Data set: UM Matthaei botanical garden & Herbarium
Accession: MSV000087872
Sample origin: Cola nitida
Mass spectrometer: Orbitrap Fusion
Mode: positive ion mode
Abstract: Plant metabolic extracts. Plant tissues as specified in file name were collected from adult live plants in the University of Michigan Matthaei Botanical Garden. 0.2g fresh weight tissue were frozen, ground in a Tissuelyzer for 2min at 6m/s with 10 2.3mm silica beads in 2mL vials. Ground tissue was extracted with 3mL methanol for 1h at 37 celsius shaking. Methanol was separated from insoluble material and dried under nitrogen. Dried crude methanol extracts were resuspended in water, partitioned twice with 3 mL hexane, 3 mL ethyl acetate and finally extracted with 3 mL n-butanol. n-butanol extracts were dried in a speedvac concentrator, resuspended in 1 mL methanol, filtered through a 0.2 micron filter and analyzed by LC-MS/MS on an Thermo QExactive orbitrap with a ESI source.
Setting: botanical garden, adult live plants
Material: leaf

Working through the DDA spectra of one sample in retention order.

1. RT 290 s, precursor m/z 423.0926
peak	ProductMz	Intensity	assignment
1	273.039	999	C14H9O6+ (C5H10O5 lost)
2	303.050	879	C15H11O7+ (C4H8O4 lost)
3	327.050	691	C17H11O7+ (C2H8O4 lost)
4	339.049	170
5	351.049	160
6	357.060	230
7	369.060	354	C19H13O8+ (3 H2O lost)
8	387.070	325
9	405.081	200	C19H17O10+ (H2O lost)
10	423.092	162	C19H19O11+ precursor
What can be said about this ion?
Putatively Mangiferin (C19H18O11, [M+H]+): O=c1c2cc(O)c(O)cc2oc2cc(O)c(C3OC(CO)C(O)C(O)C3O)c(O)c12 No standard was run, so an isomer is possible. Class: Organoheterocyclic compounds > Benzopyrans.

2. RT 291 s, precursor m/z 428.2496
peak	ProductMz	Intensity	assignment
1	69.034	137	C4H5O+
2	73.029	587	C3H5O2+
3	85.029	884	C4H5O2+
4	97.029	626	C5H5O2+
5	115.039	433	C5H7O3+
6	127.039	507	C6H7O3+
7	133.050	693	C5H9O4+
8	145.049	999	C6H9O4+
9	163.060	396	C6H11O5+
10	241.070	143
Best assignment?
Ion C18H38NO10+, likely [M+NH4]+ of C18H34O10; structure open. Likely class: Fatty Acyls. Confidence 0.97.

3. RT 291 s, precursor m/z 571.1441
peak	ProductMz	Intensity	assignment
1	121.029	54	C7H5O2+
2	163.039	999	C9H7O3+
3	195.029	346	C9H7O5+
4	261.039	76	C13H9O6+
5	271.060	93	C15H11O5+
6	289.070	109	C15H13O6+
7	313.070	85	C17H13O6+
8	337.070	50	C19H13O6+
9	355.080	56
Identity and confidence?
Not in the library, but it fragments like 3-[2-O-(4-Hydroxybenzoyl)-beta-D-glucopyranosyl]-2,4,4',6-tetrahydroxybenzophenone (O=C(OC1C(c2c(O)cc(O)c(C(=O)c3ccc(O)cc3)c2O)OC(CO)C(O)C1O)c1ccc(O)cc1) offset by +42.0106 = +C2H2O. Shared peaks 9, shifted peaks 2. Ion C28H27O13+, neutral C28H26O13. Treat the relationship as a lead only.
